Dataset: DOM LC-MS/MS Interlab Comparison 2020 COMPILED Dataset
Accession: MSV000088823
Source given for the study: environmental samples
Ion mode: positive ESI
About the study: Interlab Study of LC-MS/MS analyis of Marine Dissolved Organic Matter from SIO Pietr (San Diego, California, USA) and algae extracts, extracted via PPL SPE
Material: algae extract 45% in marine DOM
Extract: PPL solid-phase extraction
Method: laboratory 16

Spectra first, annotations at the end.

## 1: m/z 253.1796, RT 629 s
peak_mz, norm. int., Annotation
55.054, 308, C4H7+ (loss of C11H18O3)
57.070, 287, C4H9+ (loss of C11H16O3)
67.054, 360, C5H7+ (loss of C10H18O3)
69.070, 668, C5H9+ (loss of C10H16O3)
79.054, 183, C6H7+ (loss of C9H18O3)
81.070, 834, C6H9+ (loss of C9H16O3)
83.085, 591, C6H11+ (loss of C9H14O3)
85.065, 160, C5H9O+ (loss of C10H16O2)
91.054, 173, C7H7+ (loss of C8H18O3)
93.070, 494, C7H9+ (loss of C8H16O3)
95.085, 999, C7H11+ (loss of C8H14O3)
97.065, 179, C6H9O+ (loss of C9H16O2)
97.101, 366, C7H13+ (loss of C8H12O3)
105.070, 200, C8H9+ (loss of C7H16O3)
107.085, 314, C8H11+ (loss of C7H14O3)
109.065, 680, C7H9O+ (loss of C8H16O2)
109.101, 605, C8H13+ (loss of C7H12O3)
111.080, 154, C7H11O+ (loss of C8H14O2)
119.085, 438, C9H11+ (loss of C6H14O3)
121.101, 385, C9H13+ (loss of C6H12O3)
123.080, 218, C8H11O+ (loss of C7H14O2)
123.117, 317, C9H15+ (loss of C6H10O3)
133.101, 580, C10H13+ (loss of C5H12O3)
135.117, 258, C10H15+ (loss of C5H10O3)
137.096, 230, C9H13O+ (loss of C6H12O2)
147.116, 295, C11H15+ (loss of C4H10O3)
161.132, 246, C12H17+ (loss of C3H8O3)
175.148, 687, C13H19+ (loss of C2H6O3)
189.163, 258, C14H21+ (loss of CH2O2 + H2O)
193.158, 232, C13H21O+ (loss of C2H4O2)
203.143, 267, C14H19O+ (loss of CH6O2)
207.174, 170, C14H23O+ (loss of CH2O2)
217.195, 153, 
221.153, 447, C14H21O2+ (loss of CH4O)
235.169, 232, C15H23O2+ (loss of H2O)
253.179, 361, precursor
## 2: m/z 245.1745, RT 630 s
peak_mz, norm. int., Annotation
55.054, 45, C4H7+ (loss of C9H18O4)
57.034, 51, C3H5O+ (loss of C10H20O3)
57.070, 52, C4H9+ (loss of C9H16O4)
67.054, 92, C5H7+ (loss of C8H18O4)
69.070, 350, C5H9+ (loss of C8H16O4)
71.049, 54, C4H7O+ (loss of C9H18O3)
79.054, 88, C6H7+ (loss of C7H18O4)
81.070, 157, C6H9+ (loss of C7H16O4)
83.085, 125, C6H11+ (loss of C7H14O4)
85.064, 59, C5H9O+ (loss of C8H16O3)
93.070, 178, C7H9+ (loss of C6H16O4)
95.085, 199, C7H11+ (loss of C6H14O4)
97.065, 221, C6H9O+ (loss of C7H16O3)
107.085, 195, C8H11+ (loss of C5H14O4)
109.101, 101, C8H13+ (loss of C5H12O4)
111.080, 57, C7H11O+ (loss of C6H14O3)
111.117, 78, C8H15+ (loss of C5H10O4)
119.085, 71, C9H11+ (loss of C4H14O4)
121.101, 126, C9H13+ (loss of C4H12O4)
133.101, 58, C10H13+ (loss of C3H12O4)
135.117, 999, C10H15+ (loss of C3H10O4)
143.085, 62, C11H11+ (loss of C2H14O4)
145.101, 115, C11H13+ (loss of C2H12O4)
153.127, 782, C10H17O+ (loss of C3H8O3)
157.101, 62, C12H13+ (loss of CH12O4)
163.111, 225, C11H15O+ (loss of C2H10O3)
171.117, 76, 
181.122, 61, C11H17O2+ (loss of C2H8O2)
185.096, 55, 
185.132, 138, 
185.153, 90, C11H21O2+ (loss of C2H4O2)
199.133, 49, C11H19O3+ (loss of C2H6O)
213.127, 43, 
217.158, 45, 
231.159, 660, C12H23O4+ (loss of CH2)
231.185, 67, 
## 3: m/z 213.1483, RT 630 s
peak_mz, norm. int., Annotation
55.054, 159, C4H7+ (loss of C8H14O3)
57.034, 97, C3H5O+ (loss of C9H16O2)
57.070, 179, C4H9+ (loss of C8H12O3)
67.054, 239, C5H7+ (loss of C7H14O3)
69.070, 999, C5H9+ (loss of C7H12O3)
71.049, 95, C4H7O+ (loss of C8H14O2)
71.086, 39, 
79.054, 224, C6H7+ (loss of C6H14O3)
81.070, 284, C6H9+ (loss of C6H12O3)
83.049, 94, C5H7O+ (loss of C7H14O2)
83.085, 326, C6H11+ (loss of C6H10O3)
85.065, 75, C5H9O+ (loss of C7H12O2)
91.054, 31, 
93.070, 434, C7H9+ (loss of C5H12O3)
95.085, 297, C7H11+ (loss of C5H10O3)
97.065, 388, C6H9O+ (loss of C6H12O2)
97.101, 87, C7H13+ (loss of C5H8O3)
107.085, 442, C8H11+ (loss of C4H10O3)
109.101, 151, C8H13+ (loss of C4H8O3)
111.080, 117, C7H11O+ (loss of C5H10O2)
111.117, 145, C8H15+ (loss of C4H6O3)
119.085, 43, C9H11+ (loss of C3H10O3)
121.101, 150, C9H13+ (loss of C3H8O3)
135.117, 861, C10H15+ (loss of C2H6O3)
145.101, 89, C11H13+ (loss of CH8O3)
153.127, 269, C10H17O+ (loss of C2H4O2)
157.101, 47, 
163.111, 68, C11H15O+ (loss of CH6O2)
163.148, 43, 
171.117, 40, 
181.158, 39, 
## 4: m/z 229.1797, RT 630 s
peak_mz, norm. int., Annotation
55.054, 151, C4H7+ (loss of C9H18O3)
57.070, 248, C4H9+ (loss of C9H16O3)
67.054, 247, C5H7+ (loss of C8H18O3)
69.070, 313, C5H9+ (loss of C8H16O3)
71.049, 184, C4H7O+ (loss of C9H18O2)
81.070, 568, C6H9+ (loss of C7H16O3)
83.085, 426, C6H11+ (loss of C7H14O3)
85.064, 146, C5H9O+ (loss of C8H16O2)
93.070, 176, C7H9+ (loss of C6H16O3)
95.085, 999, C7H11+ (loss of C6H14O3)
97.101, 155, C7H13+ (loss of C6H12O3)
107.085, 130, C8H11+ (loss of C5H14O3)
109.101, 618, C8H13+ (loss of C5H12O3)
111.080, 128, C7H11O+ (loss of C6H14O2)
119.085, 223, C9H11+ (loss of C4H14O3)
121.101, 124, C9H13+ (loss of C4H12O3)
123.080, 125, C8H11O+ (loss of C5H14O2)
131.085, 126, C10H11+ (loss of C3H14O3)
133.101, 226, C10H13+ (loss of C3H12O3)
135.117, 245, C10H15+ (loss of C3H10O3)
137.132, 230, C10H17+ (loss of C3H8O3)
145.101, 137, C11H13+ (loss of C2H12O3)
159.117, 155, C12H15+ (loss of CH10O3)
161.132, 325, C12H17+ (loss of CH8O3)
165.164, 181, C12H21+ (loss of CH2O2 + H2O)
169.101, 167, 
169.158, 387, C11H21O+ (loss of C2H4O2)
173.096, 154, 
173.132, 163, 
179.143, 209, C12H19O+ (loss of CH6O2)
183.117, 197, 
187.111, 166, 
197.154, 158, C12H21O2+ (loss of CH4O)
201.128, 323, 
211.147, 133, 
229.180, 208, precursor
## 5: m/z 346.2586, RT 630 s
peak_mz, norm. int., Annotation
67.054, 66, C5H7+
81.070, 178, C6H9+
83.085, 65, C6H11+
93.070, 35, 
95.085, 284, C7H11+
97.101, 70, C7H13+
107.085, 52, C8H11+
109.101, 222, C8H13+
119.085, 44, C9H11+
121.101, 122, C9H13+
123.080, 34, 
123.116, 88, C9H15+
125.096, 50, C8H13O+
131.085, 33, 
133.101, 48, C10H13+
135.116, 140, C10H15+
137.096, 78, C9H13O+
139.075, 216, C8H11O2+
145.101, 51, C11H13+
153.091, 136, C9H13O2+ (loss of C9H23NO3)
169.122, 34, 
173.132, 34, 
201.163, 390, C15H21+ (loss of C3H15NO5)
203.127, 33, 
203.179, 74, C15H23+ (loss of C3H13NO5)
219.174, 386, C15H23O+ (loss of C3H13NO4)
221.190, 75, C15H25O+ (loss of C3H11NO4)
229.159, 36, 
237.184, 78, C15H25O2+ (loss of C3H11NO3)
247.169, 130, C16H23O2+ (loss of C2H13NO3)
251.200, 999, C16H27O2+ (loss of C2H9NO3)
253.216, 49, C16H29O2+ (loss of C2H7NO3)
265.179, 236, C16H25O3+ (loss of C2H11NO2)
279.195, 40, C17H27O3+ (loss of CH9NO2)
283.189, 65, C16H27O4+ (loss of C2H9NO)
297.206, 159, C17H29O4+ (loss of CH7NO)
## 6: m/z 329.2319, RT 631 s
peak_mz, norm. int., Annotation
67.054, 349, C5H7+
69.070, 167, C5H9+
79.054, 89, C6H7+
81.070, 659, C6H9+
83.085, 200, C6H11+
93.070, 150, C7H9+
95.085, 812, C7H11+
97.101, 135, C7H13+
107.085, 189, C8H11+
109.101, 598, C8H13+
119.085, 164, C9H11+
121.101, 336, C9H13+
123.080, 105, C8H11O+
123.116, 242, C9H15+
125.096, 141, C8H13O+
129.018, 236, C5H5O4+
131.085, 114, C10H11+ (loss of C8H22O5)
133.101, 147, C10H13+ (loss of C8H20O5)
135.117, 395, C10H15+ (loss of C8H18O5)
137.096, 193, C9H13O+ (loss of C9H20O4)
139.075, 385, C8H11O2+ (loss of C10H22O3)
145.101, 173, C11H13+ (loss of C7H20O5)
153.091, 263, C9H13O2+ (loss of C9H20O3)
155.106, 86, C9H15O2+ (loss of C9H18O3)
157.013, 103, 
159.117, 99, C12H15+ (loss of C6H18O5)
173.132, 97, C13H17+ (loss of C5H16O5)
177.163, 99, C13H21+ (loss of C5H12O5)
201.163, 765, C15H21+ (loss of C3H12O5)
203.179, 129, C15H23+ (loss of C3H10O5)
219.174, 657, C15H23O+ (loss of C3H10O4)
237.184, 115, C15H25O2+ (loss of C3H8O3)
247.169, 193, C16H23O2+ (loss of C2H10O3)
251.200, 999, C16H27O2+ (loss of C2H6O3)
265.180, 261, C16H25O3+ (loss of C2H8O2)
279.232, 89, 
## 7: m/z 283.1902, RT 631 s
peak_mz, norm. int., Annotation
55.054, 275, C4H7+
57.070, 974, C4H9+
67.054, 527, C5H7+
69.070, 451, C5H9+
71.086, 345, C5H11+
81.070, 848, C6H9+
83.085, 536, C6H11+
85.065, 258, C5H9O+ (loss of C11H18O3)
93.070, 493, C7H9+ (loss of C9H18O4)
95.085, 999, C7H11+ (loss of C9H16O4)
97.101, 332, C7H13+ (loss of C9H14O4)
107.085, 637, C8H11+ (loss of C8H16O4)
109.101, 920, C8H13+ (loss of C8H14O4)
111.044, 404, C6H7O2+ (loss of C10H20O2)
113.060, 362, C6H9O2+ (loss of C10H18O2)
121.101, 742, C9H13+ (loss of C7H14O4)
123.117, 481, C9H15+ (loss of C7H12O4)
127.111, 410, C8H15O+ (loss of C8H12O3)
135.080, 247, C9H11O+ (loss of C7H16O3)
135.117, 453, C10H15+ (loss of C6H12O4)
149.096, 282, C10H13O+ (loss of C6H14O3)
153.091, 263, C9H13O2+ (loss of C7H14O2)
163.148, 328, C12H19+ (loss of C4H8O4)
171.065, 298, C8H11O4+ (loss of C8H16)
195.101, 460, C11H15O3+ (loss of C5H12O)
195.174, 450, C13H23O+ (loss of C3H4O3)
205.159, 394, C14H21O+ (loss of C2H6O3)
205.195, 245, C15H25+ (loss of CH2O4)
209.153, 449, C13H21O2+ (loss of C3H6O2)
215.179, 247, 
223.168, 422, C14H23O2+ (loss of C2H4O2)
233.189, 345, 
251.164, 697, C15H23O3+ (loss of CH4O)
251.200, 795, 
269.174, 430, C15H25O4+ (loss of CH2)
283.190, 400, precursor
## 8: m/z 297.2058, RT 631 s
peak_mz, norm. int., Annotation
55.054, 211, C4H7+
57.070, 198, C4H9+
67.054, 691, C5H7+
69.070, 390, C5H9+
71.049, 209, C4H7O+
79.054, 255, C6H7+
81.070, 999, C6H9+
83.085, 309, C6H11+
85.065, 243, C5H9O+
93.070, 450, C7H9+
95.085, 990, C7H11+
97.101, 243, C7H13+
107.085, 469, C8H11+ (loss of C9H18O4)
109.101, 899, C8H13+ (loss of C9H16O4)
111.080, 185, C7H11O+ (loss of C10H18O3)
119.085, 159, C9H11+ (loss of C8H18O4)
121.101, 520, C9H13+ (loss of C8H16O4)
123.117, 313, C9H15+ (loss of C8H14O4)
127.111, 275, C8H15O+ (loss of C9H14O3)
133.101, 160, C10H13+ (loss of C7H16O4)
135.080, 198, C9H11O+ (loss of C8H18O3)
135.116, 391, C10H15+ (loss of C7H14O4)
137.096, 211, C9H13O+ (loss of C8H16O3)
139.075, 616, C8H11O2+ (loss of C9H18O2)
141.127, 320, C9H17O+ (loss of C8H12O3)
145.101, 166, C11H13+ (loss of C6H16O4)
149.096, 232, C10H13O+ (loss of C7H16O3)
149.132, 221, C11H17+ (loss of C6H12O4)
153.091, 392, C9H13O2+ (loss of C8H16O2)
163.111, 168, C11H15O+ (loss of C6H14O3)
191.179, 190, C14H23+ (loss of C3H6O4)
201.163, 269, C15H21+ (loss of C2H8O4)
219.174, 280, C15H23O+ (loss of C2H6O3)
247.169, 310, C16H23O2+ (loss of CH6O2)
265.179, 475, C16H25O3+ (loss of CH4O)
265.214, 195, 
## 9: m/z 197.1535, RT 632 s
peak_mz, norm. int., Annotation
55.054, 55, C4H7+ (loss of C8H14O2)
57.070, 523, C4H9+ (loss of C8H12O2)
67.054, 102, C5H7+ (loss of C7H14O2)
69.070, 90, C5H9+ (loss of C7H12O2)
71.049, 370, C4H7O+ (loss of C8H14O)
81.070, 191, C6H9+ (loss of C6H12O2)
83.085, 81, C6H11+ (loss of C6H10O2)
85.065, 122, C5H9O+ (loss of C7H12O)
95.085, 294, C7H11+ (loss of C5H10O2)
97.065, 38, 
109.101, 184, C8H13+ (loss of C4H8O2)
119.085, 40, C9H11+ (loss of C3H10O2)
123.116, 58, C9H15+ (loss of C3H6O2)
127.111, 134, C8H15O+ (loss of C4H6O)
137.132, 35, 
161.132, 31, 
169.158, 999, C11H21O+ (loss of CO)
## 10: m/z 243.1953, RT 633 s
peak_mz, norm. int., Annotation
55.054, 86, C4H7+ (loss of C10H20O3)
57.034, 417, C3H5O+ (loss of C11H22O2)
57.070, 61, C4H9+ (loss of C10H18O3)
67.054, 117, C5H7+ (loss of C9H20O3)
69.070, 227, C5H9+ (loss of C9H18O3)
71.049, 124, C4H7O+ (loss of C10H20O2)
71.085, 32, 
81.070, 320, C6H9+ (loss of C8H18O3)
83.085, 370, C6H11+ (loss of C8H16O3)
85.065, 124, C5H9O+ (loss of C9H18O2)
87.080, 57, C5H11O+ (loss of C9H16O2)
93.070, 95, C7H9+ (loss of C7H18O3)
95.085, 723, C7H11+ (loss of C7H16O3)
97.065, 69, C6H9O+ (loss of C8H18O2)
97.101, 193, C7H13+ (loss of C7H14O3)
99.080, 57, C6H11O+ (loss of C8H16O2)
101.096, 41, C6H13O+ (loss of C8H14O2)
105.070, 38, 
107.085, 53, C8H11+ (loss of C6H16O3)
109.101, 675, C8H13+ (loss of C6H14O3)
111.080, 51, C7H11O+ (loss of C7H16O2)
111.117, 46, C8H15+ (loss of C6H12O3)
113.096, 33, 
119.085, 85, C9H11+ (loss of C5H16O3)
121.101, 148, C9H13+ (loss of C5H14O3)
123.117, 142, C9H15+ (loss of C5H12O3)
133.101, 110, C10H13+ (loss of C4H14O3)
135.117, 89, 
137.096, 39, 
147.117, 66, C11H15+ (loss of C3H12O3)
165.163, 356, C12H21+ (loss of C2H6O3)
175.148, 328, C13H19+ (loss of CH8O3)
183.174, 131, C12H23O+ (loss of C2H4O2)
193.158, 89, C13H21O+ (loss of CH6O2)
211.169, 68, C13H23O2+ (loss of CH4O)
229.179, 999, C13H25O3+ (loss of CH2)
## 11: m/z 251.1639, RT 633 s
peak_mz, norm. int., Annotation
55.018, 130, C3H3O+ (loss of C12H20O2)
55.054, 99, C4H7+ (loss of C11H16O3)
57.070, 114, C4H9+ (loss of C11H14O3)
67.054, 334, C5H7+ (loss of C10H16O3)
69.070, 190, C5H9+ (loss of C10H14O3)
79.054, 181, C6H7+ (loss of C9H16O3)
81.070, 466, C6H9+ (loss of C9H14O3)
83.049, 478, C5H7O+ (loss of C10H16O2)
83.085, 137, C6H11+ (loss of C9H12O3)
85.028, 134, C4H5O2+ (loss of C11H18O)
91.054, 69, C7H7+ (loss of C8H16O3)
93.070, 321, C7H9+ (loss of C8H14O3)
95.085, 589, C7H11+ (loss of C8H12O3)
97.065, 184, C6H9O+ (loss of C9H14O2)
99.044, 95, C5H7O2+ (loss of C10H16O)
107.085, 283, C8H11+ (loss of C7H12O3)
109.101, 304, C8H13+ (loss of C7H10O3)
111.044, 999, C6H7O2+ (loss of C9H16O)
119.085, 92, C9H11+ (loss of C6H12O3)
121.101, 360, C9H13+ (loss of C6H10O3)
123.117, 109, C9H15+ (loss of C6H8O3)
125.060, 74, C7H9O2+ (loss of C8H14O)
131.085, 109, C10H11+ (loss of C5H12O3)
133.101, 70, C10H13+ (loss of C5H10O3)
135.080, 92, C9H11O+ (loss of C6H12O2)
135.117, 242, C10H15+ (loss of C5H8O3)
145.101, 115, C11H13+ (loss of C4H10O3)
149.096, 81, C10H13O+ (loss of C5H10O2)
173.132, 80, C13H17+ (loss of C2H6O3)
177.163, 197, C13H21+ (loss of C2H2O3)
187.148, 72, 
195.174, 523, 
201.163, 92, 
219.174, 70, 
223.169, 115, 
251.163, 194, precursor
## 12: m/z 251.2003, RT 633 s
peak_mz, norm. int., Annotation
55.018, 123, C3H3O+ (loss of C13H24O)
55.054, 90, C4H7+ (loss of C12H20O2)
57.070, 98, C4H9+ (loss of C12H18O2)
67.054, 317, C5H7+ (loss of C11H20O2)
69.070, 187, C5H9+ (loss of C11H18O2)
79.054, 165, C6H7+ (loss of C10H20O2)
81.070, 417, C6H9+ (loss of C10H18O2)
83.049, 515, C5H7O+ (loss of C11H20O)
83.085, 137, C6H11+ (loss of C10H16O2)
85.028, 127, C4H5O2+ (loss of C12H22)
91.054, 69, C7H7+ (loss of C9H20O2)
93.070, 305, C7H9+ (loss of C9H18O2)
95.085, 551, C7H11+ (loss of C9H16O2)
97.065, 175, C6H9O+ (loss of C10H18O)
99.044, 91, C5H7O2+ (loss of C11H20)
105.070, 67, C8H9+ (loss of C8H18O2)
107.085, 261, C8H11+ (loss of C8H16O2)
109.101, 250, C8H13+ (loss of C8H14O2)
111.044, 999, C6H7O2+ (loss of C10H20)
119.085, 84, C9H11+ (loss of C7H16O2)
121.101, 325, C9H13+ (loss of C7H14O2)
123.117, 83, C9H15+ (loss of C7H12O2)
125.059, 74, C7H9O2+ (loss of C9H18)
131.085, 100, C10H11+ (loss of C6H16O2)
135.080, 86, C9H11O+ (loss of C7H16O)
135.117, 219, C10H15+ (loss of C6H12O2)
145.101, 88, 
149.096, 65, C10H13O+ (loss of C6H14O)
163.148, 69, C12H19+ (loss of C4H8O2)
173.132, 67, C13H17+ (loss of C3H10O2)
177.163, 167, C13H21+ (loss of C3H6O2)
187.148, 72, C14H19+ (loss of C2H8O2)
195.174, 518, C13H23O+ (loss of C3H4O)
201.163, 78, C15H21+ (loss of CH6O2)
223.169, 112, C14H23O2+ (loss of C2H4)
251.200, 71, precursor
## 13: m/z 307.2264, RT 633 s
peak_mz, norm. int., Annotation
55.054, 180, C4H7+
57.070, 192, C4H9+
67.054, 300, C5H7+
69.070, 273, C5H9+
71.049, 201, C4H7O+
81.070, 668, C6H9+
83.085, 222, C6H11+
91.054, 177, C7H7+
93.070, 362, C7H9+
95.049, 231, C6H7O+
95.085, 557, C7H11+
97.065, 220, C6H9O+
105.070, 248, C8H9+
107.085, 321, C8H11+
109.065, 278, C7H9O+ (loss of C12H22O2)
109.101, 267, C8H13+ (loss of C11H18O3)
119.085, 295, C9H11+ (loss of C10H20O3)
121.101, 299, C9H13+ (loss of C10H18O3)
123.080, 361, C8H11O+ (loss of C11H20O2)
131.085, 178, C10H11+ (loss of C9H20O3)
133.101, 322, C10H13+ (loss of C9H18O3)
135.117, 178, C10H15+ (loss of C9H16O3)
137.096, 183, C9H13O+ (loss of C10H18O2)
145.101, 198, C11H13+ (loss of C8H18O3)
147.117, 233, C11H15+ (loss of C8H16O3)
149.096, 230, C10H13O+ (loss of C9H18O2)
151.111, 281, C10H15O+ (loss of C9H16O2)
159.116, 205, C12H15+ (loss of C7H16O3)
163.111, 220, C11H15O+ (loss of C8H16O2)
173.132, 170, C13H17+ (loss of C6H14O3)
219.174, 340, C15H23O+ (loss of C4H8O2)
247.205, 173, C17H27O+ (loss of C2H4O2)
257.189, 188, C18H25O+ (loss of CH6O2)
275.164, 184, 
275.200, 945, C18H27O2+ (loss of CH4O)
307.226, 999, precursor
## 14: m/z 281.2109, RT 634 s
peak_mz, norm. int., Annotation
55.054, 235, C4H7+
57.070, 551, C4H9+
67.054, 343, C5H7+
69.070, 525, C5H9+
81.070, 639, C6H9+
83.085, 413, C6H11+ (loss of C11H18O3)
85.101, 330, C6H13+ (loss of C11H16O3)
93.070, 334, C7H9+ (loss of C10H20O3)
95.085, 709, C7H11+ (loss of C10H18O3)
97.101, 284, C7H13+ (loss of C10H16O3)
105.070, 254, C8H9+ (loss of C9H20O3)
107.085, 382, C8H11+ (loss of C9H18O3)
109.101, 504, C8H13+ (loss of C9H16O3)
113.096, 393, C7H13O+ (loss of C10H16O2)
119.085, 376, C9H11+ (loss of C8H18O3)
121.101, 345, C9H13+ (loss of C8H16O3)
123.080, 224, C8H11O+ (loss of C9H18O2)
123.116, 278, C9H15+ (loss of C8H14O3)
133.101, 500, C10H13+ (loss of C7H16O3)
135.116, 289, C10H15+ (loss of C7H14O3)
137.060, 220, C8H9O2+ (loss of C9H20O)
137.096, 443, C9H13O+ (loss of C8H16O2)
147.117, 346, C11H15+ (loss of C6H14O3)
151.111, 363, C10H15O+ (loss of C7H14O2)
161.132, 256, C12H17+ (loss of C5H12O3)
165.091, 293, C10H13O2+ (loss of C7H16O)
165.127, 609, C11H17O+ (loss of C6H12O2)
175.075, 311, 
193.122, 232, C12H17O2+ (loss of C5H12O)
203.179, 272, C15H23+ (loss of C2H6O3)
221.153, 251, C14H21O2+ (loss of C3H8O)
221.190, 299, C15H25O+ (loss of C2H4O2)
249.148, 290, 
249.185, 999, C16H25O2+ (loss of CH4O)
263.142, 265, 
281.211, 842, precursor
## 15: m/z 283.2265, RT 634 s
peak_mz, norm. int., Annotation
55.054, 82, C4H7+
57.070, 123, C4H9+
67.054, 173, C5H7+
69.070, 182, C5H9+
79.054, 90, C6H7+
81.070, 304, C6H9+
83.049, 223, C5H7O+
83.085, 142, C6H11+
85.028, 127, C4H5O2+ (loss of C13H26O)
93.070, 227, C7H9+ (loss of C10H22O3)
95.085, 430, C7H11+ (loss of C10H20O3)
97.065, 113, C6H9O+ (loss of C11H22O2)
99.044, 85, C5H7O2+ (loss of C12H24O)
107.085, 232, C8H11+ (loss of C9H20O3)
109.101, 262, C8H13+ (loss of C9H18O3)
111.044, 857, C6H7O2+ (loss of C11H24O)
121.101, 299, C9H13+ (loss of C8H18O3)
123.117, 104, C9H15+ (loss of C8H16O3)
125.059, 102, C7H9O2+ (loss of C10H22O)
131.085, 96, C10H11+ (loss of C7H20O3)
135.080, 107, C9H11O+ (loss of C8H20O2)
135.117, 187, C10H15+ (loss of C7H16O3)
139.075, 89, C8H11O2+ (loss of C9H20O)
153.091, 102, C9H13O2+ (loss of C8H18O)
163.148, 132, C12H19+ (loss of C5H12O3)
173.132, 101, 
177.163, 214, C13H21+ (loss of C4H10O3)
187.148, 143, C14H19+ (loss of C3H12O3)
195.174, 999, C13H23O+ (loss of C4H8O2)
205.159, 144, C14H21O+ (loss of C3H10O2)
209.153, 90, C13H21O2+ (loss of C4H10O)
223.169, 375, C14H23O2+ (loss of C3H8O)
233.153, 90, 
251.164, 584, 
251.200, 90, C16H27O2+ (loss of CH4O)
269.174, 867, 
## 16: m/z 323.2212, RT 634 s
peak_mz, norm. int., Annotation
57.070, 124, C4H9+
67.054, 212, C5H7+
69.070, 137, C5H9+
79.054, 114, C6H7+
81.070, 312, C6H9+
83.085, 117, C6H11+
85.065, 235, C5H9O+
93.070, 180, C7H9+
95.049, 173, C6H7O+
95.085, 312, C7H11+
105.070, 127, C8H9+
107.085, 215, C8H11+
109.065, 187, C7H9O+
109.101, 189, C8H13+
111.044, 134, C6H7O2+
113.059, 999, C6H9O2+
119.086, 192, C9H11+
121.101, 206, C9H13+
123.080, 125, C8H11O+
129.070, 124, C10H9+ (loss of C9H22O4)
133.101, 170, C10H13+ (loss of C9H18O4)
135.080, 119, C9H11O+ (loss of C10H20O3)
135.117, 138, C10H15+ (loss of C9H16O4)
145.101, 126, C11H13+ (loss of C8H18O4)
147.117, 112, C11H15+ (loss of C8H16O4)
149.096, 122, C10H13O+ (loss of C9H18O3)
163.111, 157, C11H15O+ (loss of C8H16O3)
165.091, 114, C10H13O2+ (loss of C9H18O2)
181.122, 148, C11H17O2+ (loss of C8H14O2)
193.122, 203, C12H17O2+ (loss of C7H14O2)
245.189, 119, C17H25O+ (loss of C2H6O3)
255.116, 125, 
263.200, 150, C17H27O2+ (loss of C2H4O2)
273.184, 331, C18H25O2+ (loss of CH6O2)
291.195, 933, C18H27O3+ (loss of CH4O)
323.220, 854, precursor
## 17: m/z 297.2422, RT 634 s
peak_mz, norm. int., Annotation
55.054, 208, C4H7+
57.070, 488, C4H9+
67.054, 599, C5H7+
69.070, 479, C5H9+
71.085, 471, C5H11+
79.054, 230, C6H7+
81.070, 877, C6H9+
83.085, 339, C6H11+
85.065, 225, C5H9O+
85.101, 323, C6H13+
93.070, 443, C7H9+
95.085, 999, C7H11+
97.101, 230, C7H13+
107.085, 531, C8H11+ (loss of C10H22O3)
109.101, 885, C8H13+ (loss of C10H20O3)
111.044, 214, C6H7O2+ (loss of C12H26O)
119.085, 200, C9H11+ (loss of C9H22O3)
121.101, 708, C9H13+ (loss of C9H20O3)
123.117, 653, C9H15+ (loss of C9H18O3)
131.085, 191, C10H11+ (loss of C8H22O3)
133.101, 218, C10H13+ (loss of C8H20O3)
135.080, 257, C9H11O+ (loss of C9H22O2)
135.117, 494, C10H15+ (loss of C8H18O3)
137.096, 203, C9H13O+ (loss of C9H20O2)
137.132, 289, C10H17+ (loss of C8H16O3)
149.096, 443, C10H13O+ (loss of C8H20O2)
149.132, 192, C11H17+ (loss of C7H16O3)
153.091, 243, C9H13O2+ (loss of C9H20O)
167.106, 260, C10H15O2+ (loss of C8H18O)
195.138, 299, C12H19O2+ (loss of C6H14O)
201.164, 260, C15H21+ (loss of C3H12O3)
219.174, 386, C15H23O+ (loss of C3H10O2)
223.168, 519, C14H23O2+ (loss of C4H10O)
247.169, 382, 
265.179, 533, 
297.241, 300, precursor
## 18: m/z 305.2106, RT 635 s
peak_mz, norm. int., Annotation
55.054, 85, C4H7+
67.054, 116, C5H7+
69.070, 84, C5H9+
79.054, 97, C6H7+
81.070, 208, C6H9+
91.054, 119, C7H7+
93.070, 168, C7H9+
95.085, 169, C7H11+
105.070, 192, C8H9+
107.085, 188, C8H11+ (loss of C11H18O3)
109.101, 112, C8H13+ (loss of C11H16O3)
119.085, 326, C9H11+ (loss of C10H18O3)
121.065, 89, C8H9O+ (loss of C11H20O2)
121.101, 148, C9H13+ (loss of C10H16O3)
123.080, 86, C8H11O+ (loss of C11H18O2)
131.085, 231, C10H11+ (loss of C9H18O3)
133.101, 207, C10H13+ (loss of C9H16O3)
135.080, 105, C9H11O+ (loss of C10H18O2)
143.085, 100, C11H11+ (loss of C8H18O3)
145.101, 214, C11H13+ (loss of C8H16O3)
147.080, 98, C10H11O+ (loss of C9H18O2)
147.116, 155, C11H15+ (loss of C8H14O3)
149.096, 142, C10H13O+ (loss of C9H16O2)
157.101, 112, C12H13+ (loss of C7H16O3)
159.116, 106, C12H15+ (loss of C7H14O3)
161.096, 225, C11H13O+ (loss of C8H16O2)
163.111, 110, C11H15O+ (loss of C8H14O2)
171.116, 162, C13H15+ (loss of C6H14O3)
175.111, 105, C12H15O+ (loss of C7H14O2)
185.132, 115, C14H17+ (loss of C5H12O3)
189.127, 92, C13H17O+ (loss of C6H12O2)
245.153, 91, C16H21O2+ (loss of C3H8O)
245.189, 235, C17H25O+ (loss of C2H4O2)
255.174, 219, C18H23O+ (loss of CH6O2)
273.184, 999, C18H25O2+ (loss of CH4O)
305.210, 821, precursor

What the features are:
1 (253.1796): The ion is C15H25O3+. Estimated probability 1.00.
2 (245.1745): C13H25O4+; most likely C13H24O4 as [M+H]+. No structure assigned. Class: Fatty Acyls.
Ranked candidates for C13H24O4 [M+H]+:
- Dimethyl undecanedioate, COC(=O)CCCCCCCCCC(=O)OC, p=14%
- 12-methoxy-12-oxododecanoic acid, COC(=O)CCCCCCCCCCC(=O)O, p=4%
- other, p=82%
3 (213.1483): The ion is C12H21O3+. Estimated probability 1.00.
4 (229.1797): The ion is C13H25O3+. Estimated probability 1.00.
5 (346.2586): The ion is C18H36NO5+.
6 (329.2319): C18H33O5+; most likely C18H32O5 as [M+H]+. No structure assigned. Estimated probability 0.90.
7 (283.1902): The ion is C16H27O4+. Estimated probability 0.99.
8 (297.2058): The ion is C17H29O4+. Estimated probability 1.00.
9 (197.1535): The ion is C12H21O2+. Estimated probability 1.00.
10 (243.1953): C14H27O3+; most likely C14H26O3 as [M+H]+. No structure assigned. Estimated probability 0.99.
Ranked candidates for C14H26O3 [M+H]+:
- methyl 11-oxotridecanoate, CCC(=O)CCCCCCCCCC(=O)OC, p=14%
- other, p=86%
11 (251.1639): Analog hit: 4,4a-Dimethyl-6-prop-1-en-2-yl-1,3,4,5,6,7-hexahydronaphthalen-2-one | C=C(C)C1CC=C2CC(=O)CC(C)C2(C)C1 | [M+H]+ | delta +31.9898 | +O2. So [M+H]+ of C15H22O3. The link is tentative. May be an in-source fragment of 7.
12 (251.2003): The ion is C16H27O2+. Estimated probability 1.00.
13 (307.2264): The ion is C19H31O3+. Estimated probability 1.00.
14 (281.2109): The ion is C17H29O3+.
15 (283.2265): The ion is C17H31O3+. Estimated probability 0.99.
16 (323.2212): The ion is C19H31O4+.
17 (297.2422): The ion is C18H33O3+. Estimated probability 1.00.
18 (305.2106): The ion is C19H29O3+.
